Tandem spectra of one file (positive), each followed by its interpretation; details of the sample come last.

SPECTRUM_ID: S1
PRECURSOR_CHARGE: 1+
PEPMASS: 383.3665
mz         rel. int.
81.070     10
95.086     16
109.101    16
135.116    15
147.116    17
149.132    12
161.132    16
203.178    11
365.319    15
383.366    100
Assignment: The ion is C28H47+. Class: Steroids and steroid derivatives. Estimated probability 1.00. tR 18.4 min.
Assigned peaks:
383.366: C28H47+ (precursor)
203.178: C15H23+
161.132: C12H17+
149.132: C11H17+
147.116: C11H15+
135.116: C10H15+
109.101: C8H13+
95.086: C7H11+
81.070: C6H9+

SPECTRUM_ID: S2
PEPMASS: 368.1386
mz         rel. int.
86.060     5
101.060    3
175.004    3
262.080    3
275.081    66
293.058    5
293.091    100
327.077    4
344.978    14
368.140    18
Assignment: No confident match or formula. tR 18.6 min.

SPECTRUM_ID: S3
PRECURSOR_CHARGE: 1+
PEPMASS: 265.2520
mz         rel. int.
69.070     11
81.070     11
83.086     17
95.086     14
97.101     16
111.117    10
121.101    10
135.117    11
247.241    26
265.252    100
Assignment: Lipid FA 18:1 (C18H34O2, [M+H-H2O]+), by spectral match. Class: fatty acid. tR 19.1 min.
Assigned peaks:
265.252: C18H33O+ (precursor)
247.241: C18H31+ (loss of H2O)
135.117: C10H15+
121.101: C9H13+
111.117: C8H15+
97.101: C7H13+
95.086: C7H11+
83.086: C6H11+
81.070: C6H9+
69.070: C5H9+

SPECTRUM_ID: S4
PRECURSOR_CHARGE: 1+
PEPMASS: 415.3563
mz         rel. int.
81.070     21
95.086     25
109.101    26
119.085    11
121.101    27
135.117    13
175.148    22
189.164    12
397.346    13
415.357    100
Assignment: The ion is C28H47O2+. Estimated probability 1.00. tR 18.7 min.
Assigned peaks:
415.357: C28H47O2+ (precursor)
397.346: C28H45O+ (loss of H2O)
189.164: C14H21+
175.148: C13H19+
135.117: C10H15+
121.101: C9H13+
119.085: C9H11+
109.101: C8H13+
95.086: C7H11+
81.070: C6H9+

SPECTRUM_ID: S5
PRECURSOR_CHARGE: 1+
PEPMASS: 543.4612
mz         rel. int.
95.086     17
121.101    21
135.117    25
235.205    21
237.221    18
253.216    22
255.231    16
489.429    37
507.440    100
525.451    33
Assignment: Ion C32H63O6+, likely [M+H]+ of C32H62O6; structure open. Estimated probability 0.97. tR 19.1 min.
Assigned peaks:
525.451: C32H61O5+ (loss of H2O)
507.440: C32H59O4+ (loss of 2 H2O)
489.429: C32H57O3+ (loss of 3 H2O)
255.231: C16H31O2+
253.216: C16H29O2+
237.221: C16H29O+
235.205: C16H27O+
135.117: C10H15+
121.101: C9H13+
95.086: C7H11+

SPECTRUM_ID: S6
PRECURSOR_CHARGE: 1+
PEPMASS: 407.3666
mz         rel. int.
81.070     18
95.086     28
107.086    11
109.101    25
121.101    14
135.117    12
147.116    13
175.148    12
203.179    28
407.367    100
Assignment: The ion is C30H47+. Estimated probability 0.96. tR 18.6 min.
Assigned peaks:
407.367: C30H47+ (precursor)
203.179: C15H23+
175.148: C13H19+
147.116: C11H15+
135.117: C10H15+
121.101: C9H13+
109.101: C8H13+
107.086: C8H11+
95.086: C7H11+
81.070: C6H9+
Structure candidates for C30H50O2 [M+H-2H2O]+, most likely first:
0.13 Betulin, C=C(C)C1CCC2(CO)CCC3(C)C(CCC4C5(C)CCC(O)C(C)(C)C5CCC43C)C12
0.87 something else

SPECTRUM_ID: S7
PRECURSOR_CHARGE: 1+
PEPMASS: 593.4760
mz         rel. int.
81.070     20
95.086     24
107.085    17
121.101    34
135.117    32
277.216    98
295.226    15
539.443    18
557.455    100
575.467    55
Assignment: The ion is C36H65O6+. Estimated probability 0.97. tR 18.6 min.
Assigned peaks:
575.467: C36H63O5+ (loss of H2O)
557.455: C36H61O4+ (loss of 2 H2O)
295.226: C18H31O3+
277.216: C18H29O2+
135.117: C10H15+
121.101: C9H13+
107.085: C8H11+
95.086: C7H11+
81.070: C6H9+

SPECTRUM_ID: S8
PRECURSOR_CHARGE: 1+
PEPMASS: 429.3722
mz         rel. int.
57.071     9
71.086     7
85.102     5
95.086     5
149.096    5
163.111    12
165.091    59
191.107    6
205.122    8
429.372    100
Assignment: The ion is C29H49O2+. Class: Prenol lipids. Estimated probability 0.99. tR 18.3 min.
Assigned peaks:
429.372: C29H49O2+ (precursor)
205.122: C13H17O2+
191.107: C12H15O2+
165.091: C10H13O2+
163.111: C11H15O+
149.096: C10H13O+
95.086: C7H11+
85.102: C6H13+
71.086: C5H11+
57.071: C4H9+

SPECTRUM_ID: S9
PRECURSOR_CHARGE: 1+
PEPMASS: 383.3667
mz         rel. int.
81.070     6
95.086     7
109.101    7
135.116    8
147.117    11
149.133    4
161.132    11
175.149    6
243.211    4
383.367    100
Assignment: The ion is C28H47+. Class: Steroids and steroid derivatives. Estimated probability 1.00. tR 18.1 min.
Assigned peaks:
383.367: C28H47+ (precursor)
243.211: C18H27+
175.149: C13H19+
161.132: C12H17+
149.133: C11H17+
147.117: C11H15+
135.116: C10H15+
109.101: C8H13+
95.086: C7H11+
81.070: C6H9+
Structure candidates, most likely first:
0.26 Campesterol, CC(C)C(C)CCC(C)C1CCC2C3CC=C4CC(O)CCC4(C)C3CCC12C as [M+H-H2O]+
0.04 6alpha-hydroxycampestanol, CC(C)C(C)CCC(C)C1CCC2C3CC(O)C4CC(O)CCC4(C)C3CCC12C as [M+H-2H2O]+
0.70 something else

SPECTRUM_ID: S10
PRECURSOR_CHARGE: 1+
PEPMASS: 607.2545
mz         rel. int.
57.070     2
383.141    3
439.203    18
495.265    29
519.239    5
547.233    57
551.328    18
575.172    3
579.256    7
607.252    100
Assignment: Ion C35H35N4O6+, likely [M+H]+ of C35H34N4O6; structure open. Class: Tetrapyrroles and derivatives. Estimated probability 0.90. tR 17.9 min.
Assigned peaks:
607.252: C35H35N4O6+ (precursor)
547.233: C33H31N4O4+ (loss of C2H4O2)
519.239: C32H31N4O3+ (loss of C3H4O3)
495.265: C32H35N2O3+
439.203: C31H25N3+•
Structure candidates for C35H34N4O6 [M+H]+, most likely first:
0.30 C=Cc1c(C)c2cc3nc(cc4[nH]c(cc5nc(cc1[nH]2)C(C)=C5CCC(=O)O)c(C)c4C=CC(=O)O)C(CCC(=O)O)=C3C
0.70 something else

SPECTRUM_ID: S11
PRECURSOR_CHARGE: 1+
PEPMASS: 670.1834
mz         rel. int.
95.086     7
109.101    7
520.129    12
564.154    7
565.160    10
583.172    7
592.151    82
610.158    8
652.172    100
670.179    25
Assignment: C36H25FN7O6+ fits the precursor and fragments; [M+H]+ of C36H24FN7O6. Structure not assigned. tR 18.9 min.
Assigned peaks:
670.179: C36H25FN7O6+ (precursor)
652.172: C36H23FN7O5+ (loss of H2O)
565.160: C33H21N6O4+
95.086: C7H11+

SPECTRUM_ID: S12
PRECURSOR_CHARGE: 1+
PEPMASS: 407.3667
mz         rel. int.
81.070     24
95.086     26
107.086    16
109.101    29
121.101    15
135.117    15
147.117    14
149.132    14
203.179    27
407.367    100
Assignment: The ion is C30H47+. Estimated probability 0.97. tR 17.6 min.
Assigned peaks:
407.367: C30H47+ (precursor)
203.179: C15H23+
149.132: C11H17+
147.117: C11H15+
135.117: C10H15+
121.101: C9H13+
109.101: C8H13+
107.086: C8H11+
95.086: C7H11+
81.070: C6H9+

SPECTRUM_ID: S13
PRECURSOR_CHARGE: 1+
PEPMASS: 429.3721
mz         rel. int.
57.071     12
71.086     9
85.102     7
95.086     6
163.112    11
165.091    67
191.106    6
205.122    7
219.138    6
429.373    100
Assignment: The ion is C29H49O2+. Class: Prenol lipids. Estimated probability 0.99. tR 17.7 min.
Assigned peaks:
429.373: C29H49O2+ (precursor)
219.138: C14H19O2+
205.122: C13H17O2+
191.106: C12H15O2+
165.091: C10H13O2+
163.112: C11H15O+
95.086: C7H11+
85.102: C6H13+
71.086: C5H11+
57.071: C4H9+
Structure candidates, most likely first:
0.12 Cc1c(C)c2c(c(C)c1O)C=CC(C)(CCCC(C)CCCC(C)CCCC(C)C)O2 as [M+H]+
0.09 Tocopherylquinone, CC1=C(C)C(=O)C(CCC(C)(O)CCCC(C)CCCC(C)CCCC(C)C)=C(C)C1=O as [M+H-H2O]+
0.04 Cc1c(C)c2c(c(C)c1O)CCC(C)(CCCC(C)CCCC(C)CCCC(C)(C)O)O2 as [M+H-H2O]+
0.03 13-hydroxy-alpha-tocopherol, Cc1c(C)c2c(c(C)c1O)CCC(C)(CCCC(C)CCCC(C)CCCC(C)CO)O2 as [M+H-H2O]+
0.72 something else

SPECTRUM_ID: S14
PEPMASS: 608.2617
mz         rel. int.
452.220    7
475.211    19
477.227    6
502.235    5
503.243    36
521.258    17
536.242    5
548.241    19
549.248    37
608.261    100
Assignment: Unassigned. tR 18.9 min.

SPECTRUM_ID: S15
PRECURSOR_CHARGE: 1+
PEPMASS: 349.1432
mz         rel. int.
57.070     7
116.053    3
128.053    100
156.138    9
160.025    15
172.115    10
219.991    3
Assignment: Not annotated. tR 17.4 min.

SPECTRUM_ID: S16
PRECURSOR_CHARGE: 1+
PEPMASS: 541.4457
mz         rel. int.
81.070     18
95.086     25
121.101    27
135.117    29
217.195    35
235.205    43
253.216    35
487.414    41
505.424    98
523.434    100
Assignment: The ion is C32H61O6+. Estimated probability 0.94. tR 18.9 min.
Assigned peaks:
523.434: C32H59O5+ (loss of H2O)
505.424: C32H57O4+ (loss of 2 H2O)
487.414: C32H55O3+ (loss of 3 H2O)
253.216: C16H29O2+
235.205: C16H27O+
217.195: C16H25+
135.117: C10H15+
121.101: C9H13+
95.086: C7H11+
81.070: C6H9+

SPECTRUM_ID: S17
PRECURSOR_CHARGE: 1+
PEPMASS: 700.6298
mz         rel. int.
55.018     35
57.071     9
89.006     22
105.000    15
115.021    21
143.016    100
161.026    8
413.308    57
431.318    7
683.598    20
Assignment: Not annotated. tR 18.8 min.

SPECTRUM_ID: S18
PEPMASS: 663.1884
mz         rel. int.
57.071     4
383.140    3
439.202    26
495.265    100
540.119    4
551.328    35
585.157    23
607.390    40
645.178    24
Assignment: Unknown. tR 19.0 min.

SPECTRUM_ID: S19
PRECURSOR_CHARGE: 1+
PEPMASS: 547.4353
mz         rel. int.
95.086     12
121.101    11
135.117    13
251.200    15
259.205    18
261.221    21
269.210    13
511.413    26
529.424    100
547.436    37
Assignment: The ion is C34H59O5+. Estimated probability 0.98. tR 18.3 min.
Assigned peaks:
547.436: C34H59O5+ (precursor)
529.424: C34H57O4+ (loss of H2O)
511.413: C34H55O3+ (loss of 2 H2O)
269.210: C16H29O3+
261.221: C18H29O+
259.205: C18H27O+
251.200: C16H27O2+
135.117: C10H15+
121.101: C9H13+
95.086: C7H11+

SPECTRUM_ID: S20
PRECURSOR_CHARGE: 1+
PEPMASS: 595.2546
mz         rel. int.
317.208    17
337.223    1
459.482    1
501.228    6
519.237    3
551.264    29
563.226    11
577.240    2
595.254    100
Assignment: Unknown. tR 18.2 min.

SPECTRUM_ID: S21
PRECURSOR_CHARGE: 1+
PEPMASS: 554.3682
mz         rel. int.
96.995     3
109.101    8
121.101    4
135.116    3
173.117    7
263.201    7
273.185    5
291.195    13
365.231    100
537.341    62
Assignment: Best ion formula, uncertain: C30H52NO8+. Estimated probability 0.60. tR 17.4 min.
Assigned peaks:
537.341: C30H49O8+ (loss of NH3)
365.231: C21H33O5+
291.195: C18H27O3+
273.185: C18H25O2+
263.201: C17H27O2+
173.117: C9H17O3+
121.101: C9H13+
109.101: C8H13+

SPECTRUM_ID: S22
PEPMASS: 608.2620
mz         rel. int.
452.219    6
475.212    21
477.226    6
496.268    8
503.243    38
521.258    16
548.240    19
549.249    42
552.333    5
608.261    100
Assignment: Not annotated. tR 18.6 min.

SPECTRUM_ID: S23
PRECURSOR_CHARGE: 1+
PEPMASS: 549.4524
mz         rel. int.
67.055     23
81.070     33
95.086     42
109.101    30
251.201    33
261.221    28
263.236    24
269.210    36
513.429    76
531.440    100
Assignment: Ion C34H61O5+, likely [M+H]+ of C34H60O5; structure open. Estimated probability 0.72. tR 18.8 min.
Assigned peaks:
531.440: C34H59O4+ (loss of H2O)
513.429: C34H57O3+ (loss of 2 H2O)
269.210: C16H29O3+
263.236: C18H31O+
261.221: C18H29O+
251.201: C16H27O2+
109.101: C8H13+
95.086: C7H11+
81.070: C6H9+
67.055: C5H7+

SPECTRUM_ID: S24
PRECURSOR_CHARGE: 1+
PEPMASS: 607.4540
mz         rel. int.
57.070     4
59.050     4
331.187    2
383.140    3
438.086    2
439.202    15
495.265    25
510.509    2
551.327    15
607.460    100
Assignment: Not annotated. tR 18.4 min.

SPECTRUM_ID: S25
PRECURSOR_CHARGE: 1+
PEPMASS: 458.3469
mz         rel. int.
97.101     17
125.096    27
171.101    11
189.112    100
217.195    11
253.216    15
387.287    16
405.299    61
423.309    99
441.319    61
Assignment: Ion C25H48NO6+, likely [M+NH4]+ of C25H44O6; structure open. Estimated probability 0.98. tR 17.8 min.
Assigned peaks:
441.319: C25H45O6+ (loss of NH3)
423.309: C25H43O5+ (loss of H2O + NH3)
405.299: C25H41O4+ (loss of 2 H2O + NH3)
253.216: C16H29O2+
217.195: C16H25+
189.112: C9H17O4+
171.101: C9H15O3+
125.096: C8H13O+
97.101: C7H13+

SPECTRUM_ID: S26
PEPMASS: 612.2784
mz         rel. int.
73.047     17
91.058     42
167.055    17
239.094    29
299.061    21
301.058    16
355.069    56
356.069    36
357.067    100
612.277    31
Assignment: No confident match or formula. tR 18.6 min.

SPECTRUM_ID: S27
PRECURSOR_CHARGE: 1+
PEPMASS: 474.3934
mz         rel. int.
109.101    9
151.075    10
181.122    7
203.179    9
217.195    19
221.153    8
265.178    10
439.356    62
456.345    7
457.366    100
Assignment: The ion is C30H52NO3+. Estimated probability 1.00. tR 19.2 min.
Assigned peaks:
457.366: C30H49O3+ (loss of NH3)
439.356: C30H47O2+ (loss of H2O + NH3)
221.153: C14H21O2+
217.195: C16H25+
203.179: C15H23+
181.122: C11H17O2+
151.075: C9H11O2+
109.101: C8H13+

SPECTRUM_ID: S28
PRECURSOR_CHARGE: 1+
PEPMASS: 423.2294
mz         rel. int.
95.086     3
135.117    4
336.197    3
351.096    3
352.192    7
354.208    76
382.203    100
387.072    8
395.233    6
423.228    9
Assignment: No confident match or formula. tR 19.1 min.

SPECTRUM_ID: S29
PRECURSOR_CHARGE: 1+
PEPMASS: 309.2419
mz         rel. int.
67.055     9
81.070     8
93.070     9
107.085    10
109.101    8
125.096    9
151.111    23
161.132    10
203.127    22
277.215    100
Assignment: The ion is C19H33O3+. Class: Fatty Acyls. Estimated probability 1.00. tR 18.1 min.
Assigned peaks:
277.215: C18H29O2+ (loss of CH4O)
161.132: C12H17+
151.111: C10H15O+
125.096: C8H13O+
109.101: C8H13+
107.085: C8H11+
93.070: C7H9+
81.070: C6H9+
67.055: C5H7+

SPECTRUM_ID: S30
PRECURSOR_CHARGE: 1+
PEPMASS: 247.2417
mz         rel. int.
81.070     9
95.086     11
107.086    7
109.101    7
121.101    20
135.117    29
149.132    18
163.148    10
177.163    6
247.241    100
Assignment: The ion is C18H31+. Estimated probability 1.00. tR 19.1 min.
Assigned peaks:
247.241: C18H31+ (precursor)
177.163: C13H21+ (loss of C5H10)
163.148: C12H19+ (loss of C6H12)
149.132: C11H17+ (loss of C7H14)
135.117: C10H15+
121.101: C9H13+
109.101: C8H13+
107.086: C8H11+
95.086: C7H11+
81.070: C6H9+

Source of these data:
Organism: Solanum argenteum
Instrument: Q Exactive Plus
Preparation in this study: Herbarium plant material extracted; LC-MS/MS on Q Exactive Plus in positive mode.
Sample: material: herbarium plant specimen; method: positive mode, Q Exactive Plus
Project: RFA Herbarium Solanum samples 2018
MassIVE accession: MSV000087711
